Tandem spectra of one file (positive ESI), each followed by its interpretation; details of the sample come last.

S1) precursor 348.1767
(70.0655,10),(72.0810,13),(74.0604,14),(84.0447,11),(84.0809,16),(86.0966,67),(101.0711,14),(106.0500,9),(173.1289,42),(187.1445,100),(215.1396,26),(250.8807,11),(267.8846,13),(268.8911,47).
Ion C14H26N3O7+, likely [M+H]+ of C14H25N3O7; structure open. Likely class: Polypeptides. Confidence 0.94. Retention time: 26 s.

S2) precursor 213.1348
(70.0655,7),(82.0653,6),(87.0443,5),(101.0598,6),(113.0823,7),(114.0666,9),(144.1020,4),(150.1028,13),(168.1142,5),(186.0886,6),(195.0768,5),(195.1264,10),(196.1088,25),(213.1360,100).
Ion formula C9H17N4O2+; adduct and structure open. Confidence 0.98. Retention time: 24 s.

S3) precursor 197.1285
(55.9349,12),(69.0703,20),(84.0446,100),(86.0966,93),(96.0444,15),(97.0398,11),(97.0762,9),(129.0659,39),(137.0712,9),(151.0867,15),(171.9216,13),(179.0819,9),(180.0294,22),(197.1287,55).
Ion formula C10H17N2O2+; adduct and structure open. Likely class: Carboxylic acids and derivatives. Possibly formed in the source. Confidence 1.00. Retention time: 34 s.

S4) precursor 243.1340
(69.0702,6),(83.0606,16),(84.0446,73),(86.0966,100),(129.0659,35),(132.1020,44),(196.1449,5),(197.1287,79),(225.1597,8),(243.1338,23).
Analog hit: Pyroglutamylvaline | CC(C)C(NC(=O)C1CCC(=O)N1)C(=O)O | [M+H]+ | delta +14.0157 | +CH2. Formula C11H18N2O4, [M+H]+. Most simply one more CH2 (methylated form or homolog), position undetermined. Treat the relationship as a lead only. Retention time: 32 s.

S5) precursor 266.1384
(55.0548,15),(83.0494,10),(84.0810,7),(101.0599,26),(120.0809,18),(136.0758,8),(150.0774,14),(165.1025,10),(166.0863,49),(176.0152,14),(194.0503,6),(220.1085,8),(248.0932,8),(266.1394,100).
Ion formula C14H20NO4+; adduct and structure open. Confidence 0.99. Retention time: 29 s.

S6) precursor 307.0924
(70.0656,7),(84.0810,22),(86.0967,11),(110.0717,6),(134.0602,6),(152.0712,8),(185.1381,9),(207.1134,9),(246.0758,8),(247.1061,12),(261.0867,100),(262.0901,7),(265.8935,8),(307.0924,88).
Best ion formula, uncertain: C14H15N2O6+. Confidence 0.55. Retention time: 33 s.

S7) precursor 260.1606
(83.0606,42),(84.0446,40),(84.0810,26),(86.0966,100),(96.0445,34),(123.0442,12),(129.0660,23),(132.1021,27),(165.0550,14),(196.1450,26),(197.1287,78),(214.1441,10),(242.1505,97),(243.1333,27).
Ion C11H22N3O4+, likely [M+H]+ of C11H21N3O4; structure open. Confidence 0.96. Retention time: 29 s.
Chance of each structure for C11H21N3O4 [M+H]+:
- Gln-Ile, CCC(C)C(NC(=O)C(N)CCC(N)=O)C(=O)O (10%)
- Gln-Leu, CC(C)CC(NC(=O)C(N)CCC(N)=O)C(=O)O (6%)
- something else (84%)

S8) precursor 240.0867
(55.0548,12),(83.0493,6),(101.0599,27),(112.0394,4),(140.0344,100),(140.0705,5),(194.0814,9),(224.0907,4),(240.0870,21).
Ion C11H14NO5+, likely [M+H]+ of C11H13NO5; structure open. Likely class: Pyridines and derivatives. Confidence 0.97. Retention time: 22 s.

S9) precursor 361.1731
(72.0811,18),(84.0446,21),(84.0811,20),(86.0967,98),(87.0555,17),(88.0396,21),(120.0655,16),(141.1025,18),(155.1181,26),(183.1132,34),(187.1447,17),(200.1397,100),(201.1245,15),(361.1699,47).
Ion C14H25N4O7+, likely [M+H]+ of C14H24N4O7; structure open. Confidence 0.92. Retention time: 25 s.

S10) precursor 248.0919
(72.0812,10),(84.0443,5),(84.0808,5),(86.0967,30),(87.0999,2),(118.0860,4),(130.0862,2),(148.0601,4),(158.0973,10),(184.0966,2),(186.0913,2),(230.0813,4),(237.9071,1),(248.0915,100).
Formula only (level 4): ion C13H14NO4+; adduct uncertain. Retention time: 25 s.

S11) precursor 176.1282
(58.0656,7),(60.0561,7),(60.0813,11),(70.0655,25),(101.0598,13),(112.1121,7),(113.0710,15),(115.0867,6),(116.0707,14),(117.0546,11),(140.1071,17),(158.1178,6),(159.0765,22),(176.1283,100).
Ion C8H18NO3+, likely [M+H]+ of C8H17NO3; structure open. Confidence 0.96. Retention time: 17 s.
Chance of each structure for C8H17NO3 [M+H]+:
- 5-(2-hydroxypropylamino)pentanoic acid, CC(O)CNCCCCC(=O)O (24%)
- 5-(3-hydroxypropylamino)pentanoic acid, O=C(O)CCCCNCCCO (4%)
- something else (72%)

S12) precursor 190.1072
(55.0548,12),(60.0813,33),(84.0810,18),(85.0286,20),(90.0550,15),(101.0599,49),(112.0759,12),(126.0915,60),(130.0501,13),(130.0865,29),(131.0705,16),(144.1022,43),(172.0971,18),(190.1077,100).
Ion formula C8H16NO4+; adduct and structure open. Confidence 1.00. Retention time: 19 s.

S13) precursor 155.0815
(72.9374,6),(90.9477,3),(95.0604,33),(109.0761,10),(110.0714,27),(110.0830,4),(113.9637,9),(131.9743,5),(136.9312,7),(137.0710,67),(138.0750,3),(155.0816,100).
Ion C7H11N2O2+, likely [M+H]+ of C7H10N2O2; structure open. Confidence 0.97. Retention time: 18 s.
Chance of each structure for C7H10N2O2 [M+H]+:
- 3-(1-methylimidazol-4-yl)propanoic acid, Cn1cnc(CCC(=O)O)c1 (13%)
- something else (87%)

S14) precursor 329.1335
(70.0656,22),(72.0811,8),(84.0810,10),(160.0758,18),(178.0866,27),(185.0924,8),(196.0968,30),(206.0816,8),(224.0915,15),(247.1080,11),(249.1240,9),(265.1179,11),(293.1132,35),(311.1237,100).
Ion C14H21N2O7+, likely [M+H]+ of C14H20N2O7; structure open. Confidence 0.96. Retention time: 31 s.

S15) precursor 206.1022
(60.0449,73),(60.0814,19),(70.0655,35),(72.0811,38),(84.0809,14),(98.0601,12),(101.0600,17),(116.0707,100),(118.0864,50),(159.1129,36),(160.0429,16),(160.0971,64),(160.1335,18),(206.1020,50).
Ion C8H16NO5+, likely [M+H]+ of C8H15NO5; structure open. Confidence 0.94. Retention time: 20 s.

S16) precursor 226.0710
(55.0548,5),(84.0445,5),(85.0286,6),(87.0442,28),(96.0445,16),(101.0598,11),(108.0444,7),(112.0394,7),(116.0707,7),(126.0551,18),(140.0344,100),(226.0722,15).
Ion formula C10H12NO5+; adduct and structure open. Confidence 1.00. Retention time: 19 s.

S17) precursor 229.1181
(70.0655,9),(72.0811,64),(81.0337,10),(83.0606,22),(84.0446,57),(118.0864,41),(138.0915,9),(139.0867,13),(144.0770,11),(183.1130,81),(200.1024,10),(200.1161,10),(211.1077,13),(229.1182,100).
Ion formula C10H17N2O4+; adduct and structure open. Confidence 1.00. Retention time: 21 s.
Chance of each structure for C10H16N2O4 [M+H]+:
- Pyroglutamylvaline, CC(C)C(NC(=O)C1CCC(=O)N1)C(=O)O (18%)
- 3-(3,6-dioxo-5-propan-2-ylpiperazin-2-yl)propanoic acid, CC(C)C1NC(=O)C(CCC(=O)O)NC1=O (3%)
- something else (79%)

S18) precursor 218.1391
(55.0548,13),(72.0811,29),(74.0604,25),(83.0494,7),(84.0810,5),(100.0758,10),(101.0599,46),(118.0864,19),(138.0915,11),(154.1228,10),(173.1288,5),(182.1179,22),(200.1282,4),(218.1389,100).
Ion formula C10H20NO4+; adduct and structure open. Confidence 1.00. Retention time: 23 s.

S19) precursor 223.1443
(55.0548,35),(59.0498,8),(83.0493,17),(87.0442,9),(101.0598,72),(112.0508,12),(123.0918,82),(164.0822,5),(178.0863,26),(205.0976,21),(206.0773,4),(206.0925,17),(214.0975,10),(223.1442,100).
Ion formula C12H19N2O2+; adduct and structure open. Confidence 0.96. Retention time: 27 s.

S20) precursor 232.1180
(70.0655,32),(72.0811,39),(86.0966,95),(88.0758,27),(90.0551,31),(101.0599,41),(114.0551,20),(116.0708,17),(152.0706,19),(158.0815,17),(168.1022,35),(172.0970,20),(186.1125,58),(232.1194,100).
Ion C10H18NO5+, likely [M+H]+ of C10H17NO5; structure open. Likely class: Carboxylic acids and derivatives. Confidence 0.97. Retention time: 20 s.
Chance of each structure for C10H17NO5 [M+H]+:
- CC(C)C(NC(=O)CCCC(=O)O)C(=O)O (6%)
- aminoadipic-acid-C4:0, CCCC(=O)NC(CCCC(=O)O)C(=O)O (4%)
- CC(C)C(C(=O)O)N1CC(O)CC1C(=O)O (4%)
- something else (86%)

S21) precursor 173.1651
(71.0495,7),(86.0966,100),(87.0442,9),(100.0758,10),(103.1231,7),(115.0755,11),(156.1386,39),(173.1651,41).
Ion C9H21N2O+, likely [M+H]+ of C9H20N2O; structure open. Likely class: Carboximidic acids and derivatives. Confidence 0.98. Retention time: 26 s.
Chance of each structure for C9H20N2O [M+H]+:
- N-(5-aminopentyl)butanamide, CCCC(=O)NCCCCCN (in silico) (11%)
- N-(5-aminopentyl)-2-methylpropanamide, CC(C)C(=O)NCCCCCN (5%)
- something else (84%)

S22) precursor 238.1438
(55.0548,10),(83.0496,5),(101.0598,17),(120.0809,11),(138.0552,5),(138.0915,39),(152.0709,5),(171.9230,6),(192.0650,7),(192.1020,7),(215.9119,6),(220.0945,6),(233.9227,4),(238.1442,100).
Ion formula C13H20NO3+; adduct and structure open. Confidence 0.99. Retention time: 29 s.
Chance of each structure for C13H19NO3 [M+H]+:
- 7-Angelylretronecine, CC=C(C)C(=O)OC1CCN2CC=C(CO)C12 (38%)
- CC=C(C)C(=O)OCC1=CCN2CCC(O)C12 (7%)
- CC=C(C)C(=O)OCC1=CCN2CC(O)CC12 (6%)
- CC=C(C)C(=O)OC1CC2C(CO)=CCN2C1 (5%)
- something else (44%)

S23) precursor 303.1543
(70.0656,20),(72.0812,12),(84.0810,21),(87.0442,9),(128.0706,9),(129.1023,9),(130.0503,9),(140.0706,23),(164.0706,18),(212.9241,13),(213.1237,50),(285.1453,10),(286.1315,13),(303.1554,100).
Ion formula C13H23N2O6+; adduct and structure open. Confidence 0.93. Retention time: 18 s.

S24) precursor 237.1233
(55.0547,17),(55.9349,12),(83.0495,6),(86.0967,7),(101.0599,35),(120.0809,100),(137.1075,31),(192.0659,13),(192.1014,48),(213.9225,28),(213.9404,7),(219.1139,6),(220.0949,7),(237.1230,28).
Ion formula C12H17N2O3+; adduct and structure open. Confidence 0.99. Retention time: 34 s.

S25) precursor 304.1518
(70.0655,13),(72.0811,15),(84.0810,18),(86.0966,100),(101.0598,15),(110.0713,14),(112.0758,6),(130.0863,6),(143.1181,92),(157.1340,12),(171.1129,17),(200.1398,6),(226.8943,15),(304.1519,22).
Ion C12H22N3O6+, likely [M+H]+ of C12H21N3O6; structure open. Confidence 0.95. Retention time: 27 s.
Chance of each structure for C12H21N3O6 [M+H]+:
- Gly-Ile-Asp, CCC(C)C(NC(=O)CN)C(=O)NC(CC(=O)O)C(=O)O (10%)
- Gly-Leu-Asp, CC(C)CC(NC(=O)CN)C(=O)NC(CC(=O)O)C(=O)O (6%)
- something else (84%)

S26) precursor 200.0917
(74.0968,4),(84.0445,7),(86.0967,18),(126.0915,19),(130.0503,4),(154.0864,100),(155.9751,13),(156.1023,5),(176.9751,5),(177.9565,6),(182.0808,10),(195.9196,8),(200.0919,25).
Ion formula C9H14NO4+; adduct and structure open. Confidence 1.00. Retention time: 33 s.

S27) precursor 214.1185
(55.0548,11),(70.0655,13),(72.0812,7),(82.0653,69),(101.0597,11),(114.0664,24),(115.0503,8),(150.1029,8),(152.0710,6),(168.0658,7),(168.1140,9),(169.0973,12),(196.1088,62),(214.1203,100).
Ion formula C9H16N3O3+; adduct and structure open. Confidence 0.99. Retention time: 21 s.

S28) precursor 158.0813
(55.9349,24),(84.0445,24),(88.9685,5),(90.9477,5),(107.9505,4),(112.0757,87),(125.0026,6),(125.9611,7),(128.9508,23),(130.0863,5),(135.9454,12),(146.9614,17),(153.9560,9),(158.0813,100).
Ion C7H12NO3+, likely [M+H]+ of C7H11NO3; structure open. Confidence 0.90. Retention time: 32 s.

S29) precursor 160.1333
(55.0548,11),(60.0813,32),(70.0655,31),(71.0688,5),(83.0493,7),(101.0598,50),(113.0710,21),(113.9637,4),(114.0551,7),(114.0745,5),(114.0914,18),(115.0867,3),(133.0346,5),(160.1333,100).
Ion formula C8H18NO2+; adduct and structure open. Confidence 1.00. Retention time: 17 s.

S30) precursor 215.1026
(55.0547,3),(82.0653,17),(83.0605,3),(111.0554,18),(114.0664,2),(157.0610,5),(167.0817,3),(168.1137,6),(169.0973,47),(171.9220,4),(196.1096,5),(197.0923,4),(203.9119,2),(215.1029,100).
Ion C9H15N2O4+, likely [M+H]+ of C9H14N2O4; structure open. Likely class: Carboxylic acids and derivatives. Confidence 0.75. Retention time: 19 s.

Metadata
Sample origin: Homo sapiens
Instrument: Q Exactive
Study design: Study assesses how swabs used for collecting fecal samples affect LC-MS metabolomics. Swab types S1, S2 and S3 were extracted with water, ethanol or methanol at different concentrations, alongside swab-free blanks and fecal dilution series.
Material: feces
Method: C18 RP-UHPLC Q Exactive positive
Dataset: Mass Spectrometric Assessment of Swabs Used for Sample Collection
Tags: Swab, metabolomics, GNPS, feces
